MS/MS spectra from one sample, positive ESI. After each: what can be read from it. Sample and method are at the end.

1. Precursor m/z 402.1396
89.060 (33) <C4H9O2+>
239.149 (49)
275.092 (33) <C15H15O5+>
303.087 (50) <C16H15O6+ loss of CH9NO4>
303.123 (51)
321.097 (73) <C16H17O7+ loss of CH7NO3>
321.134 (37)
331.118 (40)
339.108 (49) <C16H19O8+ loss of CH5NO2>
349.092 (75) <C17H17O8+ loss of 2 H2O + NH3>
349.129 (60)
367.103 (100) <C17H19O9+ loss of H2O + NH3>
367.140 (56)
385.109 (46)
Identity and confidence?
Likely formula C17H20O10 ([M+NH4]+, ion C17H24NO10+). Eluted at 2.9 min.

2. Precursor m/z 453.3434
100.112 (38) <C6H14N+>
209.165 (24) <C12H21N2O+>
227.175 (100) <C12H23N2O2+>
Identity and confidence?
Ion formula C24H45N4O4+; adduct and structure open. Eluted at 2.9 min.

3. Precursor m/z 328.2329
87.044 (17) <C4H7O2+>
89.060 (44) <C4H9O2+>
99.044 (6) <C5H7O2+>
103.039 (100) <C4H7O3+>
103.075 (18) <C5H11O2+>
133.086 (32) <C6H13O3+>
147.065 (8) <C6H11O4+>
163.097 (7) <C7H15O4+>
177.112 (9) <C8H17O4+>
191.092 (6)
235.118 (6)
265.129 (21)
283.175 (37) <C12H27O7+ loss of C2H7N>
311.136 (5)
Identity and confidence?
Likely formula C14H30O7 ([M+NH4]+, ion C14H34NO7+). Class: Organooxygen compounds. Eluted at 2.9 min.

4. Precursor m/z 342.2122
87.044 (100) <C4H7O2+>
89.060 (18) <C4H9O2+>
99.044 (5) <C5H7O2+>
103.039 (8) <C4H7O3+>
113.060 (8) <C6H9O2+>
131.070 (22) <C6H11O3+>
133.086 (8) <C6H13O3+>
219.122 (6)
297.147 (8)
306.099 (5)
307.120 (7)
314.108 (6)
324.109 (8)
325.135 (7)
Annotation?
Likely formula C14H28O8 ([M+NH4]+, ion C14H32NO8+). Eluted at 2.9 min.

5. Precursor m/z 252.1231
87.044 (2)
103.039 (3)
105.070 (100) <C8H9+>
160.112 (9) <C11H14N+ loss of C2H4O4>
178.122 (2)
188.107 (5) <C12H14NO+ loss of CH2O2 + H2O>
206.118 (35) <C12H16NO2+ loss of CH2O2>
216.102 (9) <C13H14NO2+ loss of 2 H2O>
234.077 (3)
234.112 (19) <C13H16NO3+ loss of H2O>
234.147 (3)
252.124 (51) <C13H18NO4+ (precursor)>
Which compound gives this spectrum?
Likely formula C13H17NO4 ([M+H]+, ion C13H18NO4+). Class: Carboxylic acids and derivatives. Eluted at 3.0 min.
Structure candidates for C13H17NO4 [M+H]+, most likely first: 2-(2-phenylethylamino)pentanedioic acid, O=C(O)CCC(NCCc1ccccc1)C(=O)O (in silico) (0.10) | something else (0.90)

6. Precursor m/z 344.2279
87.044 (5) <C4H7O2+>
89.060 (100) <C4H9O2+ (*CCOCCO)>
133.086 (72) <C6H13O3+ (*CCOCCOCCO)>
177.112 (16) <C8H17O4+ (*CCOCCOCCOCCO)>
221.138 (2)
239.149 (3)
283.175 (3)
327.201 (30) <C14H31O8+ loss of NH3>
Best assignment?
heptaethylene glycol, OCCOCCOCCOCCOCCOCCOCCO; C14H30O8, [M+NH4]+. No standard was run. Class: Organooxygen compounds. Eluted at 3.0 min.
Structure candidates for C14H30O8 [M+NH4]+, most likely first: heptaethylene glycol, OCCOCCOCCOCCOCCOCCOCCO (0.96) | something else (0.04)

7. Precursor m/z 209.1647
82.065 (15) <C5H8N+>
83.086 (27) <C6H11+>
84.081 (5) <C5H10N+>
89.060 (6)
100.112 (96) <C6H14N+>
103.075 (8)
110.060 (14) <C6H8NO+ loss of C6H13N>
127.087 (13) <C6H11N2O+ loss of C6H10>
135.081 (6) <C9H11O+ loss of C3H10N2>
139.087 (25) <C7H11N2O+ loss of C5H10>
163.076 (6)
164.107 (19) <C10H14NO+ loss of C2H7N>
192.102 (14)
209.165 (100) <C12H21N2O+ (precursor)>
Which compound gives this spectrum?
Ion formula C12H21N2O+; adduct and structure open. Eluted at 3.0 min.

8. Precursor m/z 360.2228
87.044 (100) <C4H7O2+>
89.060 (9) <C4H9O2+>
95.049 (3)
113.060 (8) <C6H9O2+>
117.091 (3)
131.070 (26) <C6H11O3+>
133.086 (4)
175.097 (5) <C8H15O4+>
219.123 (10)
307.176 (4)
Best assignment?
Ion formula C14H34NO9+; adduct and structure open. This ion alone may not settle the call. Eluted at 3.0 min.

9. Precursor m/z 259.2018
83.049 (3)
83.086 (3)
88.087 (3)
100.112 (86) <C6H14N+>
111.044 (8) <C6H7O2+>
114.091 (3)
115.075 (3)
117.139 (7) <C6H17N2+>
129.055 (3)
154.159 (3)
209.165 (21) <C12H21N2O+ loss of CH6O2>
210.149 (5) <C12H20NO2+ loss of CH7NO>
227.176 (10) <C12H23N2O2+ loss of CH4O>
259.202 (100) <C13H27N2O3+ (precursor)>
Identity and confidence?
Likely formula C13H26N2O3 ([M+H]+, ion C13H27N2O3+). Eluted at 3.1 min.
Structure candidates for C13H26N2O3 [M+H]+, most likely first: methyl 6-(6-aminohexylamino)-6-oxohexanoate, COC(=O)CCCCC(=O)NCCCCCCN (0.45) | 7-(6-aminohexylamino)-7-oxoheptanoic acid, NCCCCCCNC(=O)CCCCCC(=O)O (0.18) | something else (0.37)

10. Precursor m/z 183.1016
93.070 (26) <C7H9+ loss of C3H6O3>
95.086 (29) <C7H11+ loss of C3H4O3>
97.065 (24) <C6H9O+ loss of C4H6O2>
99.044 (100) <C5H7O2+ loss of C5H8O>
119.086 (18) <C9H11+ loss of CH2O2 + H2O>
123.080 (47) <C8H11O+ loss of C2H4O2>
124.076 (29)
125.060 (57) <C7H9O2+ loss of C3H6O>
127.075 (20) <C7H11O2+ loss of C3H4O>
137.096 (51) <C9H13O+ loss of CH2O2>
147.081 (20) <C10H11O+ loss of 2 H2O>
155.107 (28) <C9H15O2+ loss of CO>
165.091 (61) <C10H13O2+ loss of H2O>
183.101 (51) <C10H15O3+ (precursor)>
Best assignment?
Ion formula C10H15O3+; adduct and structure open. Eluted at 3.2 min.

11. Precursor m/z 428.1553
301.107 (27) <C17H17O5+>
319.118 (21) <C17H19O6+>
329.102 (43) <C18H17O6+ loss of CH9NO4>
329.139 (33)
347.113 (60) <C18H19O7+ loss of CH7NO3>
347.150 (20)
357.097 (22) <C19H17O7+ loss of H9NO3>
357.134 (21)
365.124 (36) <C18H21O8+ loss of CH5NO2>
375.107 (61) <C19H19O8+ loss of 2 H2O + NH3>
375.146 (35)
393.119 (100) <C19H21O9+ loss of H2O + NH3>
393.156 (28)
411.126 (46)
Identity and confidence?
Ion formula C19H26NO10+; adduct and structure open. Eluted at 3.3 min.

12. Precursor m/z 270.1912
89.060 (68) <C4H9O2+>
103.075 (100) <C5H11O2+ (*CCOCCOC)>
116.071 (5)
133.086 (46) <C6H13O3+>
147.102 (29) <C7H15O3+ (*CCOCCOCCOC)>
165.112 (3)
177.112 (8) <C8H17O4+ loss of C3H11NO2>
209.139 (4) <C9H21O5+ loss of C2H7NO>
210.149 (2)
234.112 (2)
235.096 (2)
252.087 (3)
252.123 (5)
253.165 (65) <C11H25O6+ loss of NH3>
What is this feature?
2,5,8,11,14-Pentaoxahexadecan-16-ol, COCCOCCOCCOCCOCCO; C11H24O6, [M+NH4]+. No standard was run. Class: Organooxygen compounds. Eluted at 3.3 min.
Structure candidates for C11H24O6 [M+NH4]+, most likely first: 2,5,8,11,14-Pentaoxahexadecan-16-ol, COCCOCCOCCOCCOCCO (0.95) | something else (0.05)

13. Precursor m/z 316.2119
81.070 (6) <C6H9+>
84.081 (5) <C5H10N+>
102.091 (100) <C5H12NO+>
115.039 (4) <C5H7O3+>
123.117 (23) <C9H15+>
128.107 (4) <C7H14NO+>
316.213 (46) <C16H30NO5+ (precursor)>
Identity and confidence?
Likely formula C16H29NO5 ([M+H]+, ion C16H30NO5+). Class: Fatty Acyls. Eluted at 3.3 min.
Structure candidates for C16H29NO5 [M+H]+, most likely first: COC(=O)CCC(=O)OCCN1C(C)(C)CC(O)CC1(C)C (0.09) | CC1(C)CC(OC(=O)CCCC(=O)O)CC(C)(C)N1CCO (in silico) (0.03) | COC(=O)CCC(=O)OC1CC(C)(C)N(CCO)C(C)(C)C1 (in silico) (0.03) | something else (0.85)

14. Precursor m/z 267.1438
87.044 (5) <C4H7O2+>
89.060 (26) <C4H9O2+>
117.055 (100) <C5H9O3+>
133.086 (14) <C6H13O3+>
146.060 (4)
161.081 (3)
188.071 (6)
203.155 (5)
221.133 (3)
222.113 (4)
231.150 (19)
249.124 (8)
249.160 (13)
250.107 (5)
Which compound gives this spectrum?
Likely formula C11H22O7 ([M+H]+, ion C11H23O7+). Class: Carboxylic acids and derivatives. Eluted at 3.3 min.

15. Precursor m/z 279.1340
124.076 (3)
147.092 (100) <C9H11N2+>
188.108 (2)
203.118 (6) <C12H15N2O+ loss of C2H4O3>
216.102 (3)
233.128 (3)
234.113 (3)
247.108 (16) <C13H15N2O3+ loss of CH4O>
261.123 (7) <C14H17N2O3+ loss of H2O>
262.107 (3)
279.134 (27) <C14H19N2O4+ (precursor)>
Best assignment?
Likely formula C14H18N2O4 ([M+H]+, ion C14H19N2O4+). Eluted at 3.3 min.
Structure candidates for C14H18N2O4 [M+H]+, most likely first: alpha-ribazole, Cc1cc2ncn(C3OC(CO)C(O)C3O)c2cc1C (0.13) | something else (0.87)

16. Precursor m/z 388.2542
87.044 (5) <C4H7O2+>
89.060 (100) <C4H9O2+ (*CCOCCO)>
99.044 (2)
133.086 (68) <C6H13O3+ (*CCOCCOCCO)>
177.112 (18) <C8H17O4+ (*CCOCCOCCOCCO)>
221.139 (3)
283.175 (3)
327.201 (3)
335.112 (2)
353.123 (3)
371.228 (23) <C16H35O9+ loss of NH3>
What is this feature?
Octaethylene glycol, OCCOCCOCCOCCOCCOCCOCCOCCO; C16H34O9, [M+NH4]+. No standard was run. Class: Organooxygen compounds. Eluted at 3.4 min.
Structure candidates for C16H34O9 [M+NH4]+, most likely first: Octaethylene glycol, OCCOCCOCCOCCOCCOCCOCCOCCO (0.91) | something else (0.09)

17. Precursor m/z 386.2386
87.044 (100) <C4H7O2+>
89.060 (22) <C4H9O2+>
103.039 (4) <C4H7O3+>
113.060 (12) <C6H9O2+>
131.070 (14) <C6H11O3+>
133.086 (13) <C6H13O3+>
175.097 (7) <C8H15O4+>
305.105 (6)
323.116 (4)
333.100 (5)
333.136 (6)
351.111 (9)
351.147 (6)
369.122 (6)
Identity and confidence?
Likely formula C16H32O9 ([M+NH4]+, ion C16H36NO9+). Eluted at 3.4 min.

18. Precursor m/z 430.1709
87.044 (66) <C4H7O2+>
89.060 (36) <C4H9O2+>
285.112 (33) <C17H17O4+>
303.123 (37) <C17H19O5+>
313.107 (38) <C18H17O5+>
331.118 (63) <C18H19O6+ loss of CH9NO4>
349.091 (32) <C17H17O8+ loss of C2H11NO2>
349.129 (66) <C18H21O7+ loss of CH7NO3>
359.112 (46) <C19H19O7+ loss of H9NO3>
367.140 (30) <C18H23O8+ loss of CH5NO2>
377.123 (88) <C19H21O8+ loss of 2 H2O + NH3>
395.095 (35)
395.134 (100) <C19H23O9+ loss of H2O + NH3>
413.149 (38)
Annotation?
Likely formula C19H24O10 ([M+NH4]+, ion C19H28NO10+). Eluted at 3.4 min.

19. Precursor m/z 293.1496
99.043 (4)
124.076 (3) <C7H10NO+>
127.032 (7)
128.040 (6)
229.136 (5)
233.131 (4)
247.146 (8)
248.128 (4) <C14H18NO3+ loss of CH3NO>
257.130 (5)
261.123 (4) <C14H17N2O3+ loss of CH4O>
275.084 (27)
275.139 (64) <C15H19N2O3+ loss of H2O>
276.123 (4) <C15H18NO4+ loss of NH3>
293.150 (100) <C15H21N2O4+ (precursor)>
What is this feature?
Ion formula C15H21N2O4+; adduct and structure open. Eluted at 3.4 min.

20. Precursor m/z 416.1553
87.044 (28) <C4H7O2+>
89.060 (76) <C4H9O2+>
103.039 (100) <C4H7O3+>
133.086 (62) <C6H13O3+>
289.107 (22) <C16H17O5+>
317.102 (30) <C17H17O6+ loss of CH9NO4>
335.112 (38) <C17H19O7+ loss of CH7NO3>
345.096 (20) <C18H17O7+ loss of H9NO3>
345.133 (21)
353.123 (21) <C17H21O8+ loss of CH5NO2>
363.107 (44) <C18H19O8+ loss of 2 H2O + NH3>
363.145 (25)
371.228 (27)
381.117 (52) <C18H21O9+ loss of H2O + NH3>
Identity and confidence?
Likely formula C18H22O10 ([M+NH4]+, ion C18H26NO10+). Eluted at 3.4 min.

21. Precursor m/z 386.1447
87.044 (100) <C4H7O2+>
89.060 (29) <C4H9O2+>
99.044 (29) <C5H7O2+>
113.060 (16) <C6H9O2+>
133.086 (18) <C6H13O3+>
287.128 (19)
305.103 (23) <C16H17O6+ loss of CH7NO3>
305.139 (17)
323.113 (21) <C16H19O7+ loss of CH5NO2>
333.097 (25) <C17H17O7+ loss of 2 H2O + NH3>
333.134 (29)
351.108 (38) <C17H19O8+ loss of H2O + NH3>
351.145 (28)
369.119 (21) <C17H21O9+ loss of NH3>
Best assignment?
Ion formula C17H24NO9+; adduct and structure open. Eluted at 3.6 min.

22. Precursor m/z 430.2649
87.044 (100) <C4H7O2+>
89.060 (28) <C4H9O2+>
95.049 (7) <C6H7O+>
103.039 (7) <C4H7O3+>
113.060 (16) <C6H9O2+>
131.070 (15) <C6H11O3+>
133.086 (16) <C6H13O3+>
303.123 (7)
331.118 (12)
349.129 (12)
359.113 (8)
367.140 (7)
377.124 (17)
395.135 (18)
What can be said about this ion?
Likely formula C18H36O10 ([M+NH4]+, ion C18H40NO10+). Eluted at 3.6 min.

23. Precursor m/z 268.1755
87.044 (100) <C4H7O2+>
89.060 (31) <C4H9O2+>
103.075 (6) <C5H11O2+>
131.070 (35) <C6H11O3+>
133.086 (13) <C6H13O3+>
165.112 (3)
175.097 (12) <C8H15O4+ loss of C3H11NO2>
177.112 (6) <C8H17O4+ loss of C3H9NO2>
219.123 (16) <C10H19O5+ loss of CH7NO>
223.154 (3)
236.149 (4) <C10H22NO5+ loss of CH4O>
237.133 (3)
250.111 (4)
251.150 (7) <C11H23O6+ loss of NH3>
What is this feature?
Likely formula C11H22O6 ([M+NH4]+, ion C11H26NO6+). Eluted at 3.6 min.
Structure candidates for C11H22O6 [M+NH4]+, most likely first: methyl 3-[2-[2-(2-methoxyethoxy)ethoxy]ethoxy]propanoate, COCCOCCOCCOCCC(=O)OC (0.12) | something else (0.88)

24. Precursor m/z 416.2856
87.044 (16) <C4H7O2+>
89.060 (54) <C4H9O2+>
99.044 (8) <C5H7O2+>
103.039 (100) <C4H7O3+>
103.075 (10) <C5H11O2+>
133.086 (43) <C6H13O3+>
147.065 (11) <C6H11O4+>
177.112 (14) <C8H17O4+>
317.102 (8)
335.113 (11)
363.107 (11)
363.145 (9)
371.228 (18) <C16H35O9+ loss of C2H7N>
381.118 (16)
What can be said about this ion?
Likely formula C18H38O9 ([M+NH4]+, ion C18H42NO9+). Class: Organooxygen compounds. Eluted at 3.6 min.

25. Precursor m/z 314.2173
87.044 (4) <C4H7O2+>
89.060 (69) <C4H9O2+>
103.075 (100) <C5H11O2+>
113.000 (4)
117.055 (5) <C5H9O3+>
133.086 (45) <C6H13O3+>
147.102 (29) <C7H15O3+>
177.112 (11)
233.117 (4)
261.112 (4)
279.123 (6)
296.114 (6)
297.135 (4)
297.191 (41) <C13H29O7+ loss of NH3>
Identity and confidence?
Likely formula C13H28O7 ([M+NH4]+, ion C13H32NO7+). Eluted at 3.6 min.
Structure candidates for C13H28O7 [M+NH4]+, most likely first: hexaethylene glycol monomethyl ether, COCCOCCOCCOCCOCCOCCO (0.46) | something else (0.54)

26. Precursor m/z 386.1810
87.044 (100) <C4H7O2+>
89.060 (25) <C4H9O2+>
99.044 (44) <C5H7O2+>
133.086 (17) <C6H13O3+>
287.128 (21) <C17H19O4+ loss of CH9NO4>
305.102 (23) <C16H17O6+ loss of C2H11NO2>
305.138 (19) <C17H21O5+ loss of CH7NO3>
315.122 (18) <C18H19O5+ loss of H9NO3>
323.112 (20) <C16H19O7+ loss of C2H9NO>
333.097 (21)
333.133 (32) <C18H21O6+ loss of 2 H2O + NH3>
351.107 (38)
351.144 (32) <C18H23O7+ loss of H2O + NH3>
369.118 (22)
What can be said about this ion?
Likely formula C18H24O8 ([M+NH4]+, ion C18H28NO8+). Eluted at 3.8 min.

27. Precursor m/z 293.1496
107.049 (73) <C7H7O+>
124.076 (14) <C7H10NO+>
142.086 (36) <C7H12NO2+>
176.107 (13) <C11H14NO+>
187.108 (75) <C8H15N2O3+>
202.123 (18) <C13H16NO+ loss of C2H5NO3>
204.138 (24) <C13H18NO+ loss of C2H3NO3>
230.118 (13) <C14H16NO2+ loss of CH5NO2>
247.143 (14)
248.128 (52) <C14H18NO3+ loss of CH3NO>
275.086 (12)
275.138 (27)
276.123 (21) <C15H18NO4+ loss of NH3>
293.150 (100) <C15H21N2O4+ (precursor)>
What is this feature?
Ion formula C15H21N2O4+; adduct and structure open. Eluted at 3.9 min.
Structure candidates for C15H20N2O4 [M+H]+, most likely first: Epiderstatin, CC1CC(C)C(O)=NC1=CC(=O)CC1CC(=O)N=C(O)C1 (0.10) | Bripiodionen, CC(C)C1OC(=C2C(=O)C(CC(N)=O)N=C2O)C=CC1C (0.08) | something else (0.82)

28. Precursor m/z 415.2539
87.044 (7) <C4H7O2+>
89.060 (100) <C4H9O2+ (*CCOCCO)>
133.086 (58) <C6H13O3+ (*CCOCCOCCO)>
177.112 (10) <C8H17O4+ (*CCOCCOCCOCCO)>
380.142 (2)
Which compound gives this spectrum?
Nonaethylene glycol, OCCOCCOCCOCCOCCOCCOCCOCCOCCO; C18H38O10, [M+H]+. No standard was run. Class: Organooxygen compounds. Eluted at 3.9 min.
Structure candidates for C18H38O10 [M+H]+, most likely first: Nonaethylene glycol, OCCOCCOCCOCCOCCOCCOCCOCCOCCO (0.92) | something else (0.08)

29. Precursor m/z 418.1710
87.044 (55) <C4H7O2+>
101.060 (24) <C5H9O2+>
103.075 (27) <C5H11O2+>
111.044 (47) <C6H7O2+>
129.055 (55) <C6H9O3+>
147.065 (29) <C6H11O4+>
183.102 (28) <C10H15O3+>
201.112 (100) <C10H17O4+>
319.118 (27) <C17H19O6+ loss of CH9NO4>
337.128 (31) <C17H21O7+ loss of CH7NO3>
347.112 (20) <C18H19O7+ loss of H9NO3>
365.123 (35) <C18H21O8+ loss of 2 H2O + NH3>
383.133 (37) <C18H23O9+ loss of H2O + NH3>
401.219 (21)
Identity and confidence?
Best ion formula, uncertain: C18H28NO10+. Eluted at 3.9 min.

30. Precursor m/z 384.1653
243.102 (20) <C15H15O3+>
257.118 (26) <C16H17O3+>
285.112 (36) <C17H17O4+ loss of CH9NO4>
303.123 (56) <C17H19O5+ loss of CH7NO3>
313.108 (20) <C18H17O5+ loss of H9NO3>
321.134 (34) <C17H21O6+ loss of CH5NO2>
331.118 (60) <C18H19O6+ loss of 2 H2O + NH3>
331.155 (27)
349.092 (20)
349.129 (100) <C18H21O7+ loss of H2O + NH3>
349.166 (25)
366.157 (26)
367.140 (76)
384.166 (28) <C18H26NO8+ (precursor)>
Which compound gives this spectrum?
Likely formula C18H22O8 ([M+NH4]+, ion C18H26NO8+). Eluted at 4.0 min.

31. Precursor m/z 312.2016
87.044 (100) <C4H7O2+>
89.060 (7) <C4H9O2+>
131.070 (7) <C6H11O3+>
133.086 (3)
157.086 (3)
175.097 (22)
263.149 (4) <C12H23O6+ loss of CH7NO>
280.176 (4)
312.201 (10) <C13H30NO7+ (precursor)>
What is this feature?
Likely formula C13H26O7 ([M+NH4]+, ion C13H30NO7+). Class: Organooxygen compounds. Eluted at 4.0 min.
Structure candidates for C13H26O7 [M+NH4]+, most likely first: COCCOCCOCCOCCOCCOC(C)=O (0.18) | 2-methoxy-1,4,7,10,13,16-hexaoxacyclooctadecane, COC1COCCOCCOCCOCCOCCO1 (0.07) | COCCOCCOCCOCCOCCOCC=O (0.03) | something else (0.72)

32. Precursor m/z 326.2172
87.044 (11) <C4H7O2+>
89.060 (100) <C4H9O2+>
99.044 (11) <C5H7O2+>
115.075 (53) <C6H11O2+>
133.086 (74) <C6H13O3+>
177.112 (11) <C8H17O4+>
221.138 (4) <C10H21O5+>
262.110 (4)
280.120 (5)
291.125 (6)
308.115 (9)
308.151 (5)
309.137 (9)
326.219 (41) <C14H32NO7+ (precursor)>
What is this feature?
Likely formula C14H28O7 ([M+NH4]+, ion C14H32NO7+). Eluted at 4.1 min.
Structure candidates for C14H28O7 [M+NH4]+, most likely first: C=COCCOCCOCCOCCOCCOCCO (0.13) | 21-Crown-7, C1COCCOCCOCCOCCOCCOCCO1 (0.03) | something else (0.84)

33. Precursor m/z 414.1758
87.044 (24) <C4H7O2+>
269.117 (23) <C17H17O3+>
273.113 (22) <C16H17O4+>
287.128 (35) <C17H19O4+>
315.123 (54) <C18H19O5+ loss of CH9NO4>
315.160 (22)
333.134 (64) <C18H21O6+ loss of CH7NO3>
343.118 (32) <C19H19O6+ loss of H9NO3>
351.145 (37) <C18H23O7+ loss of CH5NO2>
361.128 (69) <C19H21O7+ loss of 2 H2O + NH3>
361.166 (31)
379.100 (28)
379.139 (100) <C19H23O8+ loss of H2O + NH3>
397.150 (40) <C19H25O9+ loss of NH3>
Which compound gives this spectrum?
Ion formula C19H28NO9+; adduct and structure open. Eluted at 4.1 min.

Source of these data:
Source given for the study: environmental samples
Acquired on: Q Exactive
Study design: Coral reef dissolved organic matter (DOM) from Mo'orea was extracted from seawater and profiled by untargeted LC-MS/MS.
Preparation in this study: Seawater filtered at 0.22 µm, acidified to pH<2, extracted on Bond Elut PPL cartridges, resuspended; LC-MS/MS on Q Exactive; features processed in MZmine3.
Material: seawater DOM (PPL extract)
Setting: coral reef, Mo'orea
Method: Q Exactive LC-MS/MS, PPL extract
Title: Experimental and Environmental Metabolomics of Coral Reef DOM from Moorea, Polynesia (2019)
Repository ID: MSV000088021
